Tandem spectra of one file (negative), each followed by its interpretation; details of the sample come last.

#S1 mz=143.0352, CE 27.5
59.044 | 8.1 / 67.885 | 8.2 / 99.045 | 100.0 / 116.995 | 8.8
Ion C6H7O4-, likely [M-H]- of C6H8O4; structure open. Estimated probability 0.98.
Structure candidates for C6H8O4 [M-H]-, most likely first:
- Lactide, CC1OC(=O)C(C)OC1=O 0.28
- 1,1-Cyclobutanedicarboxylic acid, O=C(O)C1(C(=O)O)CCC1 0.07
- Dihydromuconic acid, O=C(O)CC=CCC(=O)O 0.06
- none of these 0.59

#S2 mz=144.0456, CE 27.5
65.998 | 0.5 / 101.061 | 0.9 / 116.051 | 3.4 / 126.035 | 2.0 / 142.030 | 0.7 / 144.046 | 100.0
Ion C9H6NO-, likely [M-H]- of C9H7NO; structure open. Estimated probability 0.99.

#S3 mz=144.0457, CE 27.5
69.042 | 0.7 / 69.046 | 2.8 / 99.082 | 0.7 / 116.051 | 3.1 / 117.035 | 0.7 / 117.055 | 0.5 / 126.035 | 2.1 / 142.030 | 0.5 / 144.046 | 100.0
Ion C9H6NO-, likely [M-H]- of C9H7NO; structure open. Class: Indoles and derivatives. Estimated probability 0.90.

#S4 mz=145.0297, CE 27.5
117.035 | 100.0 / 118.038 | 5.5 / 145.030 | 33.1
Ion C9H5O2-, likely [M-H]- of C9H6O2; structure open. Estimated probability 0.98.
Structure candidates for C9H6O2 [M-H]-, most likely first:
- 4-hydroxyinden-1-one, O=C1C=Cc2c(O)cccc21 0.18
- 2-hydroxyinden-1-one, O=C1C(O)=Cc2ccccc21 0.10
- Coumarin, O=c1ccc2ccccc2o1 0.08
- none of these 0.64

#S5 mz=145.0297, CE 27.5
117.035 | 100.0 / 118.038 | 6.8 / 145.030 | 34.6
Ion C9H5O2-, likely [M-H]- of C9H6O2; structure open. Estimated probability 0.98.
Structure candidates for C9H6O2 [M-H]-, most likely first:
- 4-hydroxyinden-1-one, O=C1C=Cc2c(O)cccc21 0.18
- 2-hydroxyinden-1-one, O=C1C(O)=Cc2ccccc21 0.10
- Coumarin, O=c1ccc2ccccc2o1 0.08
- none of these 0.64

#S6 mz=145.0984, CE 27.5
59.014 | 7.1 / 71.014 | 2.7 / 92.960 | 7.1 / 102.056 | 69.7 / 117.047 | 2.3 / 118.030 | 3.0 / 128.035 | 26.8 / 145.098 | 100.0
Ion C6H13N2O2-, likely [M-H]- of C6H14N2O2; structure open. Estimated probability 0.91.

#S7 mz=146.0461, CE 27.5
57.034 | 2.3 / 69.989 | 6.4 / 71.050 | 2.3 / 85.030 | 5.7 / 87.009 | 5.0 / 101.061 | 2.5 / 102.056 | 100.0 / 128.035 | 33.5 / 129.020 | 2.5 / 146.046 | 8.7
[M-H]- of C5H9NO4: glutamic acid, NC(CCC(=O)O)C(=O)O. Class: Carboxylic acids and derivatives. Estimated probability 0.94.
Structure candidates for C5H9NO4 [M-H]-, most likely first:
- glutamic acid, NC(CCC(=O)O)C(=O)O 0.94
- none of these 0.06

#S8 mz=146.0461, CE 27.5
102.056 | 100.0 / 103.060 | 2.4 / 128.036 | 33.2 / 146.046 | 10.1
[M-H]- of C5H9NO4: glutamic acid, NC(CCC(=O)O)C(=O)O. Estimated probability 0.96.
Structure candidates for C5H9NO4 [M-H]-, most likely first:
- glutamic acid, NC(CCC(=O)O)C(=O)O 0.96
- none of these 0.04

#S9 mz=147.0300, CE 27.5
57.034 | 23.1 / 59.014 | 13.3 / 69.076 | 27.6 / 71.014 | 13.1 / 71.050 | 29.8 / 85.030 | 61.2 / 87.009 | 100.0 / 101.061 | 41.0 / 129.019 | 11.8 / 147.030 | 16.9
The ion is C5H7O5-. Class: Fatty Acyls. Estimated probability 1.00.

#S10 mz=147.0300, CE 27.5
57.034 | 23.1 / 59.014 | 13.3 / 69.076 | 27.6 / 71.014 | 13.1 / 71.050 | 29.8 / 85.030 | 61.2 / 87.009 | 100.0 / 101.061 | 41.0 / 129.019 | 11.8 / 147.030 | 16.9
The ion is C5H7O5-. Estimated probability 1.00.

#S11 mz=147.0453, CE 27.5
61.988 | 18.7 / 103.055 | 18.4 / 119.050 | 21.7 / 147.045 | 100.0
The ion is C9H7O2-. Estimated probability 1.00.

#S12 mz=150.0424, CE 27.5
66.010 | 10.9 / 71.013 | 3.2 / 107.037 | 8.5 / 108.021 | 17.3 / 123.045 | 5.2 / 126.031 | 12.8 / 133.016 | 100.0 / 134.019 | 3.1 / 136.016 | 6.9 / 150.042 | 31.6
Putatively guanine (C5H5N5O, [M-H]-): Nc1nc(=O)c2[nH]cnc2[nH]1. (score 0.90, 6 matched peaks).

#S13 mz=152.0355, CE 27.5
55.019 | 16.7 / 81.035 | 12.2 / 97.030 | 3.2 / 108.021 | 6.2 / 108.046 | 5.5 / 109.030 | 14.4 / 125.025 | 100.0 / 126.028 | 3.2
Ion C7H6NO3-, likely [M-H]- of C7H7NO3; structure open. Estimated probability 0.98.
Structure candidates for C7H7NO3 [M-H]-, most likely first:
- CC1=C(O)C(=O)C=C(N)C1=O (in silico) 0.08
- 2,5-dihydroxybenzamide, NC(=O)c1cc(O)ccc1O 0.06
- 2-amino-1,3-benzodioxol-5-ol, NC1Oc2ccc(O)cc2O1 0.06
- 1,3,5-trihydroxycyclohexa-2,4-diene-1-carbonitrile, N#CC1(O)C=C(O)C=C(O)C1 0.05
- none of these 0.75

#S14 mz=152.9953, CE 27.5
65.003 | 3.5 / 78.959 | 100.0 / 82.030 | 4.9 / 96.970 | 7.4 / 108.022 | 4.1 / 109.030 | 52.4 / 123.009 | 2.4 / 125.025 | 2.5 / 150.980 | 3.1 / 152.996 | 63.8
The ion is C3H6O5P-. Estimated probability 1.00.

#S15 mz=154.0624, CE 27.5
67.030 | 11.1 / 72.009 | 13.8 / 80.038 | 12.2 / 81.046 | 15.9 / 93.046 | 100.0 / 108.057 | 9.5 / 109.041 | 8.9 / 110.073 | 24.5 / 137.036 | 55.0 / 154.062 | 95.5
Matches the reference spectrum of histidine. Formula C6H9N3O2, ion [M-H]-, structure NC(Cc1c[nH]cn1)C(=O)O.

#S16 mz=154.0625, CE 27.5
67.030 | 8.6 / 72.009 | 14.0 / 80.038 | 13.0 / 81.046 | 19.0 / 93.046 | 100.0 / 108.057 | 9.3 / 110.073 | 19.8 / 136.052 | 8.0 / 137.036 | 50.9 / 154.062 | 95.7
[M-H]-, C6H9N3O2, c1nc(CC(N)C(=O)O)c[nH]1, histidine [level 2].

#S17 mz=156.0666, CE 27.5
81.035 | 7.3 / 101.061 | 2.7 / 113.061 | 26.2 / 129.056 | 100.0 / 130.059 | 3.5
Ion C7H10NO3-, likely [M-H]- of C7H11NO3; structure open. Estimated probability 0.89.

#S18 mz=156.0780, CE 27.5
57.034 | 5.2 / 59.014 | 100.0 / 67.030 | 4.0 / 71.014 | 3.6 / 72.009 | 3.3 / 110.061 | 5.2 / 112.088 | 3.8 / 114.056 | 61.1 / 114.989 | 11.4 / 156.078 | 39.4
The ion is C6H10N3O2-. Estimated probability 0.98.

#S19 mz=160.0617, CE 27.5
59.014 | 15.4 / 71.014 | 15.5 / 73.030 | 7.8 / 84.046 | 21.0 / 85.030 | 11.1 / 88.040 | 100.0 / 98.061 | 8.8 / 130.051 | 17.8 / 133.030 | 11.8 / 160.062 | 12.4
Ion C6H10NO4-, likely [M-H]- of C6H11NO4; structure open. Estimated probability 0.98.

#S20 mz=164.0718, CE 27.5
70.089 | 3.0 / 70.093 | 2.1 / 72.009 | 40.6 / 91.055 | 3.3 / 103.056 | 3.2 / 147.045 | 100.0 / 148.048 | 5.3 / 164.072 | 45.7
[M-H]- of C9H11NO2: Phenylalanine, NC(Cc1ccccc1)C(=O)O. Estimated probability 0.97.
Structure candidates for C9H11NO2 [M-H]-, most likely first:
- Phenylalanine, NC(Cc1ccccc1)C(=O)O 0.97
- none of these 0.03

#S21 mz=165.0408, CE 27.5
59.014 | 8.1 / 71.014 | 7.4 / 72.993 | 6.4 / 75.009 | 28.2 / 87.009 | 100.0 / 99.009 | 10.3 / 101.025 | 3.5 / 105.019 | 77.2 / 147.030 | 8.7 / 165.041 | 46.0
The ion is C5H9O6-. Estimated probability 1.00.

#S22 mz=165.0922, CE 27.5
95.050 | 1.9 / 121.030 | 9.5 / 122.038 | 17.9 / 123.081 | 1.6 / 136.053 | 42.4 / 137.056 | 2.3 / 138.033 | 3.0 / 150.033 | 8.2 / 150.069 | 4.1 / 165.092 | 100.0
The ion is C10H13O2-. Class: Benzene and substituted derivatives. Estimated probability 1.00.

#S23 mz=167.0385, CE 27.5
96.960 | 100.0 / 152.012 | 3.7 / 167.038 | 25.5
Ion C5H11O4S-, likely [M-H]- of C5H12O4S; structure open. Class: Organic sulfuric acids and derivatives. Estimated probability 1.00.

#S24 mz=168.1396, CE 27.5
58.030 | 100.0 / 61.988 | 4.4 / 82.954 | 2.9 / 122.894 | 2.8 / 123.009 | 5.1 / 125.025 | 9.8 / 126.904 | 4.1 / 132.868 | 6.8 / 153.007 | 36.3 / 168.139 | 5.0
Ion C10H18NO-, likely [M-H]- of C10H19NO; structure open. Estimated probability 0.95.

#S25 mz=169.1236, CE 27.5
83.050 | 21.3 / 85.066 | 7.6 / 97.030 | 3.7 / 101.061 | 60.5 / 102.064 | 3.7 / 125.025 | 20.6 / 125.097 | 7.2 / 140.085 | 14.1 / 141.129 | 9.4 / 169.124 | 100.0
Ion C10H17O2-, likely [M-H]- of C10H18O2; structure open. Estimated probability 0.96.

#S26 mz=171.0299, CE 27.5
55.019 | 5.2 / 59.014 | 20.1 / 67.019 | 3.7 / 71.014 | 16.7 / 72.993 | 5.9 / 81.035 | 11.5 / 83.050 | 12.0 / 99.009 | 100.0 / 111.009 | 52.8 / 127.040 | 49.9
Best ion formula, uncertain: C7H7O5-. Estimated probability 0.67.

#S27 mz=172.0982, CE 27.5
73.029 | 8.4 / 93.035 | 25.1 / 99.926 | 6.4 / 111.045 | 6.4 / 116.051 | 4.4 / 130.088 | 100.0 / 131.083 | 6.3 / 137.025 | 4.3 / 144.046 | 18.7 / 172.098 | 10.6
Ion C8H14NO3-, likely [M-H]- of C8H15NO3; structure open. Estimated probability 0.98.
Structure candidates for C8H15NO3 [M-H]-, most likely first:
- N-acetyl-l-leucine, CC(=O)NC(CC(C)C)C(=O)O 0.06
- N-acetyl-d-norleucine, CCCCC(NC(C)=O)C(=O)O 0.06
- N-Acetyl-allo-isoleucine, CCC(C)C(NC(C)=O)C(=O)O 0.05
- none of these 0.83

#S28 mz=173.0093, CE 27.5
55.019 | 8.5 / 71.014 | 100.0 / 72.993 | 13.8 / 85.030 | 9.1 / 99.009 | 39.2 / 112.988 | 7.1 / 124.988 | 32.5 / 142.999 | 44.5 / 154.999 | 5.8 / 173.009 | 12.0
Neutral formula C6H6O6 ([M-H]-); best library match Dehydroascorbic acid, SMILES O=C1OC(C(O)CO)C(=O)C1=O.

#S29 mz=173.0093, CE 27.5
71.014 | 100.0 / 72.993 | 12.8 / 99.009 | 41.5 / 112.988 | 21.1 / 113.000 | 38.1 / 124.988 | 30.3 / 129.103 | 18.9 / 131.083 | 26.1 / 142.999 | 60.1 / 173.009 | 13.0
Tentative: Dehydroascorbic acid (C6H6O6, [M-H]-), O=C1OC(C(O)CO)C(=O)C1=O, or a close isomer.

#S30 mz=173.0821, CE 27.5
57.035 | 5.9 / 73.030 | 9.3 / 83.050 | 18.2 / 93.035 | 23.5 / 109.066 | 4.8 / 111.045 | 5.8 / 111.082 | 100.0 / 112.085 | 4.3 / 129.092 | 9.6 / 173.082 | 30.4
[M-H]- of C8H14O4. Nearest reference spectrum Suberic acid, OC(=O)CCCCCCC(=O)O; the fit is partial, so an isomer is as likely. In shorthand, FA 8:1;O2. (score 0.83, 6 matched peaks).

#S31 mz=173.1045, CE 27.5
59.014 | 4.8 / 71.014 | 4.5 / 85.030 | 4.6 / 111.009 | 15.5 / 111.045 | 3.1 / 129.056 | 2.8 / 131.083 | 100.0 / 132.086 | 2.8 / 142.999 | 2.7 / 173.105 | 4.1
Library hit: Arginine; C6H14N4O2; [M-H]-; C(CNC(=N)N)CC(N)C(=O)O. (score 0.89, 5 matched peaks).

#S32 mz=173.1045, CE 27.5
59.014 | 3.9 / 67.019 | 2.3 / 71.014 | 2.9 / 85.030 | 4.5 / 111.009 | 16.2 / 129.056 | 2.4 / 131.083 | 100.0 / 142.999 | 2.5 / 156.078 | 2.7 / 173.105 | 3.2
[M-H]-, C6H14N4O2, C(N)(CCCNC(=N)N)C(=O)O, Arginine [level 2]. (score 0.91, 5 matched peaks).

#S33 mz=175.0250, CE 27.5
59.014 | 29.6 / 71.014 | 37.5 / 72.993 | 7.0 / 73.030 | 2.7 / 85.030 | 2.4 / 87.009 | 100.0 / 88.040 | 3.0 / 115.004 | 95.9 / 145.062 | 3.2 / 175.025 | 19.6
Ascorbic acid, C6H8O6, [M-H]-, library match (level 2). SMILES O=C1OC(C(O)CO)C(O)=C1O The spectrum does not separate it from OCC(O)c1oc(O)c(O)c1O. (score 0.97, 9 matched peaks).

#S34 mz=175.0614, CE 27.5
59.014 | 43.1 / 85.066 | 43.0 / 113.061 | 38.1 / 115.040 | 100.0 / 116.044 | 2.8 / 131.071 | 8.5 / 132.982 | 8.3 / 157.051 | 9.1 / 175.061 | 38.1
2-Isopropylmalic acid, C7H12O5, [M-H]-, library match (level 2). SMILES OC(CC(=O)O)(C(=O)O)C(C)C. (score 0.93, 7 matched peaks).

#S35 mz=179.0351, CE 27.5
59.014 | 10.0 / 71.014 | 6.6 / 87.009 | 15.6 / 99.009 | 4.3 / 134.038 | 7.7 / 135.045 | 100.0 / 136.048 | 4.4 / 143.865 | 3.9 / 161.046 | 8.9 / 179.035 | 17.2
The ion is C9H7O4-. Estimated probability 1.00.

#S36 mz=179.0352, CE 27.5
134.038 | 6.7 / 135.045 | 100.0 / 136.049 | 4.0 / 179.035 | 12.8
The ion is C9H7O4-. Estimated probability 1.00.

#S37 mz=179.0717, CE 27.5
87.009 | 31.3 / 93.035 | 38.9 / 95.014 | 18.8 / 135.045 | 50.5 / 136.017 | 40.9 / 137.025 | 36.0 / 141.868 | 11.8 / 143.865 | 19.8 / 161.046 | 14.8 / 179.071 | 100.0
Ion C10H11O3-, likely [M-H]- of C10H12O3; structure open. Estimated probability 0.96.
Structure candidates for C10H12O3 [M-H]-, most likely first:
- Propylparaben, CCCOC(=O)c1ccc(O)cc1 0.06
- Isopropylparaben, CC(C)OC(=O)c1ccc(O)cc1 0.04
- none of these 0.90

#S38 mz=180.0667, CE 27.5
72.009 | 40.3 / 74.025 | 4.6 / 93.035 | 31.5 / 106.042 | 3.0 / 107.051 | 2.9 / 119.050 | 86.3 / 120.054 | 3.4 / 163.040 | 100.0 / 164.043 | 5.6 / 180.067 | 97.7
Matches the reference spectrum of Tyrosine. Formula C9H11NO3, ion [M-H]-, structure OC(=O)C(N)Cc1ccc(O)cc1.
